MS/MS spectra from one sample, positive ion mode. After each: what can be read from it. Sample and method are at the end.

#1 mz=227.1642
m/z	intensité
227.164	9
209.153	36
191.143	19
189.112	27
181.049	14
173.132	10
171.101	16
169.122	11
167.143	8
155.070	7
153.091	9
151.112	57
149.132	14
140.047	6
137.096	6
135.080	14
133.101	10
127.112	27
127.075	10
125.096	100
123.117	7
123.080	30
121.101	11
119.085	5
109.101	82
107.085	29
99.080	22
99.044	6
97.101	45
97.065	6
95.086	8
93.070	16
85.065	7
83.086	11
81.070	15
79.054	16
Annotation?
Ion formula C13H23O3+; adduct and structure open. tR 2.9 min.
Peak formulas, by exact mass: 227.164 C13H23O3+ (precursor) | 209.153 C13H21O2+ loss of H2O | 191.143 C13H19O+ loss of 2 H2O | 173.132 C13H17+ loss of 3 H2O | 171.101 C9H15O3+ loss of C4H8 | 169.122 C10H17O2+ loss of C3H6O | 167.143 C11H19O+ loss of C2H4O2 | 155.070 C8H11O3+ loss of C5H12 | 153.091 C9H13O2+ loss of C4H10O | 151.112 C10H15O+ loss of C3H8O2 | 149.132 C11H17+ loss of C2H6O3 | 137.096 C9H13O+ loss of C4H10O2 | 133.101 C10H13+ loss of C3H10O3 | 127.112 C8H15O+ | 127.075 C7H11O2+ | 123.117 C9H15+ | 123.080 C8H11O+ | 121.101 C9H13+ | 119.085 C9H11+ | 109.101 C8H13+ | 107.085 C8H11+ | 99.080 C6H11O+ | 99.044 C5H7O2+ | 97.101 C7H13+ | 97.065 C6H9O+ | 95.086 C7H11+ | 93.070 C7H9+ | 85.065 C5H9O+ | 83.086 C6H11+ | 81.070 C6H9+ | 79.054 C6H7+

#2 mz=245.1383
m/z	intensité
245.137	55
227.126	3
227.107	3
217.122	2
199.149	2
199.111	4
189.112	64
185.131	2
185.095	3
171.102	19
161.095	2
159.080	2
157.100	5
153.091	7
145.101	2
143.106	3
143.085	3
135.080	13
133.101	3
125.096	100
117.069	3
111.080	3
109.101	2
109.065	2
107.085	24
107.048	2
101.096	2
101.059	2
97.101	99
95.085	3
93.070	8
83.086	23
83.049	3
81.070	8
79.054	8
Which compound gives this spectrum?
Ion formula C12H21O5+; adduct and structure open. tR 2.9 min.
Peak formulas, by exact mass: 245.137 C12H21O5+ (precursor) | 189.112 C9H17O4+ loss of C3H4O | 171.102 C9H15O3+ loss of C3H6O2 | 153.091 C9H13O2+ loss of C3H8O3 | 107.085 C8H11+ | 97.101 C7H13+ | 93.070 C7H9+ | 83.086 C6H11+ | 81.070 C6H9+ | 79.054 C6H7+

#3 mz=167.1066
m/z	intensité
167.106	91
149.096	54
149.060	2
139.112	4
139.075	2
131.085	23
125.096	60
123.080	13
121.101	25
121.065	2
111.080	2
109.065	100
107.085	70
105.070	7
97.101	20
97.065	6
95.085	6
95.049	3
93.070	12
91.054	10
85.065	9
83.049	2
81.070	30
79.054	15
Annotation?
Ion formula C10H15O2+; adduct and structure open. tR 3.0 min.
Peak formulas, by exact mass: 167.106 C10H15O2+ (precursor) | 149.096 C10H13O+ loss of H2O | 131.085 C10H11+ loss of 2 H2O | 123.080 C8H11O+ loss of C2H4O | 121.101 C9H13+ loss of CH2O2 | 109.065 C7H9O+ loss of C3H6O | 107.085 C8H11+ loss of C2H4O2 | 105.070 C8H9+ loss of C2H6O2 | 97.101 C7H13+ loss of C3H2O2 | 97.065 C6H9O+ loss of C4H6O | 95.085 C7H11+ loss of C3H4O2 | 93.070 C7H9+ loss of C3H6O2 | 91.054 C7H7+ loss of C3H8O2 | 85.065 C5H9O+ loss of C5H6O | 81.070 C6H9+ loss of C4H6O2 | 79.054 C6H7+ loss of C4H8O2

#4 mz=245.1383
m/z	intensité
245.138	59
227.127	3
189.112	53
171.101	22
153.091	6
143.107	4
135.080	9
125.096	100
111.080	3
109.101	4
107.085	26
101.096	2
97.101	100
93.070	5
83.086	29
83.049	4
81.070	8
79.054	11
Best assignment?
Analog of Diethyl 2-methyl-3-oxosuccinate (CCOC(=O)C(=O)C(C)C(=O)OCC); mass difference +42.0470, +C3H6. 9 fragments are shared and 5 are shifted. So [M+H]+ of C12H20O5. The formula is firmer than the structure. tR 3.0 min.
Peak formulas, by exact mass: 245.138 C12H21O5+ (precursor) | 189.112 C9H17O4+ loss of C3H4O | 171.101 C9H15O3+ loss of C3H6O2 | 153.091 C9H13O2+ loss of C3H8O3 | 111.080 C7H11O+ | 109.101 C8H13+ | 107.085 C8H11+ | 101.096 C6H13O+ | 97.101 C7H13+ | 93.070 C7H9+ | 83.086 C6H11+ | 81.070 C6H9+ | 79.054 C6H7+

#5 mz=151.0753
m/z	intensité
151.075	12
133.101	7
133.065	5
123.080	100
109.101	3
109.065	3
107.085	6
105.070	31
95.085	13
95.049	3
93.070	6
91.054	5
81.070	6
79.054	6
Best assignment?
Ion formula C9H11O2+; adduct and structure open. tR 3.0 min.
Peak formulas, by exact mass: 151.075 C9H11O2+ (precursor) | 133.065 C9H9O+ loss of H2O | 123.080 C8H11O+ loss of CO | 107.085 C8H11+ loss of CO2 | 105.070 C8H9+ loss of CH2O2 | 95.085 C7H11+ loss of C2O2 | 93.070 C7H9+ loss of C2H2O2 | 91.054 C7H7+ loss of C2H4O2 | 81.070 C6H9+ loss of C3H2O2 | 79.054 C6H7+ loss of C3H4O2

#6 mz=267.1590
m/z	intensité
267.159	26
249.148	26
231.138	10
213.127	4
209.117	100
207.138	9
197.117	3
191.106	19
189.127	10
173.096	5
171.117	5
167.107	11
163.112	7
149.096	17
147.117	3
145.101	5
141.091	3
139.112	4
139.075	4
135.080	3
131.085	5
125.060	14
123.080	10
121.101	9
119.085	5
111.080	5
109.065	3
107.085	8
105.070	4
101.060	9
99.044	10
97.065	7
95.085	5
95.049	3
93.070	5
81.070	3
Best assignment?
Ion formula C15H23O4+; adduct and structure open. tR 3.0 min.
Peak formulas, by exact mass: 267.159 C15H23O4+ (precursor) | 249.148 C15H21O3+ loss of H2O | 231.138 C15H19O2+ loss of 2 H2O | 209.117 C12H17O3+ loss of C3H6O | 207.138 C13H19O2+ loss of C2H4O2 | 191.106 C12H15O2+ loss of C3H8O2 | 189.127 C13H17O+ loss of C2H6O3 | 173.096 C12H13O+ loss of C3H10O3 | 171.117 C13H15+ loss of C2H8O4 | 167.107 C10H15O2+ | 163.112 C11H15O+ | 149.096 C10H13O+ | 145.101 C11H13+ | 131.085 C10H11+ | 125.060 C7H9O2+ | 123.080 C8H11O+ | 121.101 C9H13+ | 119.085 C9H11+ | 111.080 C7H11O+ | 107.085 C8H11+ | 105.070 C8H9+ | 101.060 C5H9O2+ | 99.044 C5H7O2+ | 97.065 C6H9O+ | 95.085 C7H11+ | 93.070 C7H9+

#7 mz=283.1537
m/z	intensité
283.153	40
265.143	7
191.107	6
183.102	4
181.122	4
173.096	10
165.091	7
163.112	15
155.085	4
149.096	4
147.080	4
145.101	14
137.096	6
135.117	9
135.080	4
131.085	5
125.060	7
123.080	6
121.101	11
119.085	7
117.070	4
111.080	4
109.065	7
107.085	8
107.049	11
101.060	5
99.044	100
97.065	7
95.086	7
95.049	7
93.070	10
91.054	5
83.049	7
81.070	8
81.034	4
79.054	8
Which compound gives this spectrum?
Ion formula C15H23O5+; adduct and structure open. tR 3.1 min.
Peak formulas, by exact mass: 283.153 C15H23O5+ (precursor) | 265.143 C15H21O4+ loss of H2O | 191.107 C12H15O2+ loss of C3H8O3 | 183.102 C10H15O3+ | 173.096 C12H13O+ | 165.091 C10H13O2+ | 163.112 C11H15O+ | 149.096 C10H13O+ | 147.080 C10H11O+ | 145.101 C11H13+ | 137.096 C9H13O+ | 135.117 C10H15+ | 131.085 C10H11+ | 125.060 C7H9O2+ | 123.080 C8H11O+ | 121.101 C9H13+ | 119.085 C9H11+ | 111.080 C7H11O+ | 109.065 C7H9O+ | 107.085 C8H11+ | 107.049 C7H7O+ | 101.060 C5H9O2+ | 99.044 C5H7O2+ | 97.065 C6H9O+ | 95.086 C7H11+ | 95.049 C6H7O+ | 93.070 C7H9+ | 91.054 C7H7+ | 83.049 C5H7O+ | 81.070 C6H9+ | 81.034 C5H5O+ | 79.054 C6H7+

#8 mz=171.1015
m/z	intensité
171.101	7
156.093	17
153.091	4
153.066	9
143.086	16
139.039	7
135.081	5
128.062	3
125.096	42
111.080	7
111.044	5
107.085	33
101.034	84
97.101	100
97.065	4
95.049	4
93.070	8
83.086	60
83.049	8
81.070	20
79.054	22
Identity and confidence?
Ion formula C9H15O3+; adduct and structure open. tR 3.1 min.
Peak formulas, by exact mass: 171.101 C9H15O3+ (precursor) | 153.091 C9H13O2+ loss of H2O | 111.080 C7H11O+ loss of C2H4O2 | 111.044 C6H7O2+ loss of C3H8O | 107.085 C8H11+ loss of CH2O2 + H2O | 97.101 C7H13+ loss of C2H2O3 | 97.065 C6H9O+ loss of C3H6O2 | 95.049 C6H7O+ loss of C3H8O2 | 93.070 C7H9+ loss of C2H6O3 | 83.086 C6H11+ loss of C3H4O3 | 83.049 C5H7O+ loss of C4H8O2 | 81.070 C6H9+ loss of C3H6O3 | 79.054 C6H7+ loss of C3H8O3

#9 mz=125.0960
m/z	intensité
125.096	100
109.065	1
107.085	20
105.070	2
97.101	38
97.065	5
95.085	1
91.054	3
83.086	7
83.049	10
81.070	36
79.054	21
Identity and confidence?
Ion formula C8H13O+; adduct and structure open. tR 3.1 min.
Peak formulas, by exact mass: 107.085 C8H11+ loss of H2O | 97.101 C7H13+ loss of CO | 97.065 C6H9O+ loss of C2H4 | 91.054 C7H7+ loss of CH6O | 83.086 C6H11+ loss of C2H2O | 83.049 C5H7O+ loss of C3H6 | 81.070 C6H9+ loss of C2H4O | 79.054 C6H7+ loss of C2H6O

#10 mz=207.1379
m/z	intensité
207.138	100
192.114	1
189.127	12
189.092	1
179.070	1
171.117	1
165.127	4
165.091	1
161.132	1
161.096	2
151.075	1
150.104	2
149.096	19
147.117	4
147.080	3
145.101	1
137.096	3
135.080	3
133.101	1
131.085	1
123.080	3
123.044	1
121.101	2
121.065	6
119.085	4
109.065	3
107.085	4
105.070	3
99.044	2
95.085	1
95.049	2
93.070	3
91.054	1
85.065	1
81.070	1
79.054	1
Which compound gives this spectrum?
Ion formula C13H19O2+; adduct and structure open. tR 3.1 min.
Peak formulas, by exact mass: 207.138 C13H19O2+ (precursor) | 189.127 C13H17O+ loss of H2O | 171.117 C13H15+ loss of 2 H2O | 165.127 C11H17O+ loss of C2H2O | 165.091 C10H13O2+ loss of C3H6 | 161.132 C12H17+ loss of CH2O2 | 161.096 C11H13O+ loss of C2H6O | 151.075 C9H11O2+ loss of C4H8 | 150.104 C10H14O+• | 149.096 C10H13O+ loss of C3H6O | 147.117 C11H15+ loss of C2H4O2 | 147.080 C10H11O+ loss of C3H8O | 145.101 C11H13+ loss of C2H6O2 | 137.096 C9H13O+ loss of C4H6O | 133.101 C10H13+ loss of C3H6O2 | 131.085 C10H11+ loss of C3H8O2 | 123.080 C8H11O+ loss of C5H8O | 123.044 C7H7O2+ loss of C6H12 | 121.101 C9H13+ loss of C4H6O2 | 121.065 C8H9O+ loss of C5H10O | 119.085 C9H11+ loss of C4H8O2 | 109.065 C7H9O+ loss of C6H10O | 107.085 C8H11+ | 105.070 C8H9+ | 99.044 C5H7O2+ | 95.085 C7H11+ | 95.049 C6H7O+ | 93.070 C7H9+ | 91.054 C7H7+ | 85.065 C5H9O+ | 81.070 C6H9+ | 79.054 C6H7+

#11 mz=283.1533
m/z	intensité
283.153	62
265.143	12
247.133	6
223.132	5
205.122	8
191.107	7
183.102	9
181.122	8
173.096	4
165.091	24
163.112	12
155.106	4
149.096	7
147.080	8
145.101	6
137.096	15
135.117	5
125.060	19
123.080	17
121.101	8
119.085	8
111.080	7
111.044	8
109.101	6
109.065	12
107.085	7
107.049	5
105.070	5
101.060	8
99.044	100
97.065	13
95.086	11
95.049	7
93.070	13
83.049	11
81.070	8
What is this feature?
Ion formula C15H23O5+; adduct and structure open. tR 3.1 min.
Peak formulas, by exact mass: 283.153 C15H23O5+ (precursor) | 265.143 C15H21O4+ loss of H2O | 247.133 C15H19O3+ loss of 2 H2O | 223.132 C13H19O3+ loss of C2H4O2 | 205.122 C13H17O2+ loss of C2H6O3 | 191.107 C12H15O2+ loss of C3H8O3 | 183.102 C10H15O3+ | 181.122 C11H17O2+ | 173.096 C12H13O+ | 165.091 C10H13O2+ | 163.112 C11H15O+ | 155.106 C9H15O2+ | 149.096 C10H13O+ | 147.080 C10H11O+ | 145.101 C11H13+ | 137.096 C9H13O+ | 135.117 C10H15+ | 125.060 C7H9O2+ | 123.080 C8H11O+ | 121.101 C9H13+ | 119.085 C9H11+ | 111.080 C7H11O+ | 111.044 C6H7O2+ | 109.101 C8H13+ | 109.065 C7H9O+ | 107.085 C8H11+ | 107.049 C7H7O+ | 105.070 C8H9+ | 101.060 C5H9O2+ | 99.044 C5H7O2+ | 97.065 C6H9O+ | 95.086 C7H11+ | 95.049 C6H7O+ | 93.070 C7H9+ | 83.049 C5H7O+ | 81.070 C6H9+

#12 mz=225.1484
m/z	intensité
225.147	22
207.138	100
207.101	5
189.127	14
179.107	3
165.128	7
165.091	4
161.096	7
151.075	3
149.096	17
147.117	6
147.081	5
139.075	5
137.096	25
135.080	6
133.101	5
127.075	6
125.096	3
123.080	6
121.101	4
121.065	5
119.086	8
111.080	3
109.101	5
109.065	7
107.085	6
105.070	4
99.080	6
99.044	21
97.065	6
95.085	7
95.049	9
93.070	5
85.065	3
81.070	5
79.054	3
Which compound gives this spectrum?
Ion C13H21O3+, likely [M+H]+ of C13H20O3; structure open. tR 3.2 min.
Peak formulas, by exact mass: 225.147 C13H21O3+ (precursor) | 207.138 C13H19O2+ loss of H2O | 189.127 C13H17O+ loss of 2 H2O | 165.128 C11H17O+ loss of C2H4O2 | 161.096 C11H13O+ loss of C2H8O2 | 149.096 C10H13O+ loss of C3H8O2 | 147.117 C11H15+ loss of C2H6O3 | 147.081 C10H11O+ loss of C3H10O2 | 139.075 C8H11O2+ loss of C5H10O | 137.096 C9H13O+ loss of C4H8O2 | 133.101 C10H13+ loss of C3H8O3 | 127.075 C7H11O2+ loss of C6H10O | 123.080 C8H11O+ | 121.101 C9H13+ | 121.065 C8H9O+ | 119.086 C9H11+ | 109.101 C8H13+ | 109.065 C7H9O+ | 107.085 C8H11+ | 99.080 C6H11O+ | 99.044 C5H7O2+ | 97.065 C6H9O+ | 95.085 C7H11+ | 95.049 C6H7O+ | 93.070 C7H9+ | 81.070 C6H9+

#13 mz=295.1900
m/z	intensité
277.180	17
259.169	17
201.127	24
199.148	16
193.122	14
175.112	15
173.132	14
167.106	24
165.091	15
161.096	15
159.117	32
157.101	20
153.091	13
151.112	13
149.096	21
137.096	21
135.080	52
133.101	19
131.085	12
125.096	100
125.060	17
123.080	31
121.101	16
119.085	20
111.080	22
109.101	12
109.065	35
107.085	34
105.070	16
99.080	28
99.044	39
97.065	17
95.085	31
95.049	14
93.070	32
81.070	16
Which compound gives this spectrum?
Ion C17H27O4+, likely [M+H]+ of C17H26O4; structure open. tR 3.2 min.
Peak formulas, by exact mass: 277.180 C17H25O3+ loss of H2O | 259.169 C17H23O2+ loss of 2 H2O | 201.127 C14H17O+ loss of C3H10O3 | 199.148 C15H19+ loss of C2H8O4 | 193.122 C12H17O2+ | 175.112 C12H15O+ | 173.132 C13H17+ | 167.106 C10H15O2+ | 165.091 C10H13O2+ | 161.096 C11H13O+ | 159.117 C12H15+ | 157.101 C12H13+ | 153.091 C9H13O2+ | 151.112 C10H15O+ | 149.096 C10H13O+ | 137.096 C9H13O+ | 133.101 C10H13+ | 131.085 C10H11+ | 125.060 C7H9O2+ | 123.080 C8H11O+ | 121.101 C9H13+ | 119.085 C9H11+ | 111.080 C7H11O+ | 109.101 C8H13+ | 109.065 C7H9O+ | 107.085 C8H11+ | 105.070 C8H9+ | 99.080 C6H11O+ | 99.044 C5H7O2+ | 97.065 C6H9O+ | 95.085 C7H11+ | 95.049 C6H7O+ | 93.070 C7H9+ | 81.070 C6H9+

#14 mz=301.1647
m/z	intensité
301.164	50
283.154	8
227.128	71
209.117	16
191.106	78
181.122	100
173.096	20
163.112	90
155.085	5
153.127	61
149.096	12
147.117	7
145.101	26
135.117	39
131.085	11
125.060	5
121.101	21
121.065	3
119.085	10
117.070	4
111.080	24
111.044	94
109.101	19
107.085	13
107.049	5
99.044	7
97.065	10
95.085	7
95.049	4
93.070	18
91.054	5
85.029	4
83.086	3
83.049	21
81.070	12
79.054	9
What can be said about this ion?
Ion formula probably C15H25O6+. tR 3.2 min.
Peak formulas, by exact mass: 301.164 C15H25O6+ (precursor) | 283.154 C15H23O5+ loss of H2O | 227.128 C12H19O4+ loss of C3H6O2 | 209.117 C12H17O3+ loss of C3H8O3 | 191.106 C12H15O2+ | 181.122 C11H17O2+ | 173.096 C12H13O+ | 163.112 C11H15O+ | 155.085 C12H11+ | 153.127 C10H17O+ | 149.096 C10H13O+ | 147.117 C11H15+ | 145.101 C11H13+ | 135.117 C10H15+ | 131.085 C10H11+ | 125.060 C7H9O2+ | 121.101 C9H13+ | 119.085 C9H11+ | 117.070 C9H9+ | 111.080 C7H11O+ | 111.044 C6H7O2+ | 109.101 C8H13+ | 107.085 C8H11+ | 107.049 C7H7O+ | 99.044 C5H7O2+ | 97.065 C6H9O+ | 95.085 C7H11+ | 95.049 C6H7O+ | 93.070 C7H9+ | 91.054 C7H7+ | 85.029 C4H5O2+ | 83.049 C5H7O+ | 81.070 C6H9+ | 79.054 C6H7+

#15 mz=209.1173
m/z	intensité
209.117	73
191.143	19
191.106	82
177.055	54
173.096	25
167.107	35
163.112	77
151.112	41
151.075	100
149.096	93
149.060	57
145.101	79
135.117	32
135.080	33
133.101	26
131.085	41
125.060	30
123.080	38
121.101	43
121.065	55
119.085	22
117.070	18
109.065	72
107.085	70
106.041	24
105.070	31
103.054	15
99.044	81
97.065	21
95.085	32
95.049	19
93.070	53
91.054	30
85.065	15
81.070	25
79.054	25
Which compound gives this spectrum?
Ion formula C12H17O3+; adduct and structure open. tR 3.2 min.
Peak formulas, by exact mass: 209.117 C12H17O3+ (precursor) | 191.106 C12H15O2+ loss of H2O | 173.096 C12H13O+ loss of 2 H2O | 167.107 C10H15O2+ loss of C2H2O | 163.112 C11H15O+ loss of CH2O2 | 151.112 C10H15O+ loss of C2H2O2 | 151.075 C9H11O2+ loss of C3H6O | 149.096 C10H13O+ loss of C2H4O2 | 149.060 C9H9O2+ loss of C3H8O | 145.101 C11H13+ loss of CH2O2 + H2O | 135.117 C10H15+ loss of C2H2O3 | 133.101 C10H13+ loss of C2H4O3 | 131.085 C10H11+ loss of C2H6O3 | 125.060 C7H9O2+ loss of C5H8O | 123.080 C8H11O+ loss of C4H6O2 | 121.101 C9H13+ loss of C3H4O3 | 121.065 C8H9O+ loss of C4H8O2 | 119.085 C9H11+ loss of C3H6O3 | 117.070 C9H9+ loss of C3H8O3 | 109.065 C7H9O+ | 107.085 C8H11+ | 106.041 C7H6O+• | 105.070 C8H9+ | 103.054 C8H7+ | 99.044 C5H7O2+ | 97.065 C6H9O+ | 95.085 C7H11+ | 95.049 C6H7O+ | 93.070 C7H9+ | 91.054 C7H7+ | 85.065 C5H9O+ | 81.070 C6H9+ | 79.054 C6H7+

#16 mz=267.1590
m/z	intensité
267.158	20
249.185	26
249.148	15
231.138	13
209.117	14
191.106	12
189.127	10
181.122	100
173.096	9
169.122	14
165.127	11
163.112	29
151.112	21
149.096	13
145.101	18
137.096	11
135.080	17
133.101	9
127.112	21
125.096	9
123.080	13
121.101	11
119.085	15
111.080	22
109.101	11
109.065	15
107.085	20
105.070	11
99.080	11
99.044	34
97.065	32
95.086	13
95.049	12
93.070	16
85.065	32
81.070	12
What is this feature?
Ion formula C15H23O4+; adduct and structure open. tR 3.2 min.
Peak formulas, by exact mass: 267.158 C15H23O4+ (precursor) | 249.148 C15H21O3+ loss of H2O | 231.138 C15H19O2+ loss of 2 H2O | 209.117 C12H17O3+ loss of C3H6O | 191.106 C12H15O2+ loss of C3H8O2 | 189.127 C13H17O+ loss of C2H6O3 | 181.122 C11H17O2+ loss of C4H6O2 | 173.096 C12H13O+ loss of C3H10O3 | 169.122 C10H17O2+ loss of C5H6O2 | 165.127 C11H17O+ | 163.112 C11H15O+ | 151.112 C10H15O+ | 149.096 C10H13O+ | 145.101 C11H13+ | 137.096 C9H13O+ | 133.101 C10H13+ | 127.112 C8H15O+ | 123.080 C8H11O+ | 121.101 C9H13+ | 119.085 C9H11+ | 111.080 C7H11O+ | 109.101 C8H13+ | 109.065 C7H9O+ | 107.085 C8H11+ | 105.070 C8H9+ | 99.080 C6H11O+ | 99.044 C5H7O2+ | 97.065 C6H9O+ | 95.086 C7H11+ | 95.049 C6H7O+ | 93.070 C7H9+ | 85.065 C5H9O+ | 81.070 C6H9+

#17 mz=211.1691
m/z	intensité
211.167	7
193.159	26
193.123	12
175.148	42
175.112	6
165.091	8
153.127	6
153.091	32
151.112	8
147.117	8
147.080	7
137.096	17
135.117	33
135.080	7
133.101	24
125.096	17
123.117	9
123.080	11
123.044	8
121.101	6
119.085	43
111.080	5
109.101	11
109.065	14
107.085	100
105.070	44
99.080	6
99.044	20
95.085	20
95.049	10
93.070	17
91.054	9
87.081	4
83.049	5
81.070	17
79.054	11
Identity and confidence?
Ion C13H23O2+, likely [M+H]+ of C13H22O2; structure open. tR 3.4 min.
Peak formulas, by exact mass: 211.167 C13H23O2+ (precursor) | 193.159 C13H21O+ loss of H2O | 175.148 C13H19+ loss of 2 H2O | 153.127 C10H17O+ loss of C3H6O | 153.091 C9H13O2+ loss of C4H10 | 151.112 C10H15O+ loss of C3H8O | 147.117 C11H15+ loss of C2H8O2 | 137.096 C9H13O+ loss of C4H10O | 135.117 C10H15+ loss of C3H8O2 | 133.101 C10H13+ loss of C3H10O2 | 123.117 C9H15+ loss of C4H8O2 | 123.080 C8H11O+ loss of C5H12O | 121.101 C9H13+ loss of C4H10O2 | 111.080 C7H11O+ | 109.101 C8H13+ | 109.065 C7H9O+ | 107.085 C8H11+ | 105.070 C8H9+ | 99.080 C6H11O+ | 99.044 C5H7O2+ | 95.085 C7H11+ | 95.049 C6H7O+ | 93.070 C7H9+ | 91.054 C7H7+ | 87.081 C5H11O+ | 83.049 C5H7O+ | 81.070 C6H9+ | 79.054 C6H7+
Structure candidates for C13H22O2 [M+H]+, most likely first: 0.09 CC(=O)CCC=C(C)CCC(=O)C(C)C (in silico) | 0.07 C=C1CCC(O)C(C)(C)C1CCC(C)=O | 0.04 4-(4-hydroxy-2,6,6-trimethylcyclohexen-1-yl)butan-2-one, CC(=O)CCC1=C(C)CC(O)CC1(C)C | 0.80 none of these

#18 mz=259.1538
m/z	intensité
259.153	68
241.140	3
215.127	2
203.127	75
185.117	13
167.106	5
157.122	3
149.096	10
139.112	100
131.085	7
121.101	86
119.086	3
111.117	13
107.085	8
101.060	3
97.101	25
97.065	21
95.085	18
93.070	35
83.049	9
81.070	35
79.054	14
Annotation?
Ion formula probably C13H23O5+. tR 3.4 min.
Peak formulas, by exact mass: 259.153 C13H23O5+ (precursor) | 203.127 C10H19O4+ loss of C3H4O | 185.117 C10H17O3+ loss of C3H6O2 | 167.106 C10H15O2+ loss of C3H8O3 | 149.096 C10H13O+ | 139.112 C9H15O+ | 131.085 C10H11+ | 121.101 C9H13+ | 111.117 C8H15+ | 107.085 C8H11+ | 97.101 C7H13+ | 97.065 C6H9O+ | 95.085 C7H11+ | 93.070 C7H9+ | 83.049 C5H7O+ | 81.070 C6H9+ | 79.054 C6H7+
Structure candidates for C13H22O5 [M+H]+, most likely first: 0.25 10-(oxiran-2-ylmethoxy)-10-oxodecanoic acid, O=C(O)CCCCCCCCC(=O)OCC1CO1 | 0.75 none of these

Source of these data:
Organism listed for the study: Homo sapiens
MS platform: Q Exactive
Preparation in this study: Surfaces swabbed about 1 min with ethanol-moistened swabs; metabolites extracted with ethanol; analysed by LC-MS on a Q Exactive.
Extract: ethanol
Setting: house
Material: surface swab
Title: Homechem LCMS data
Accession: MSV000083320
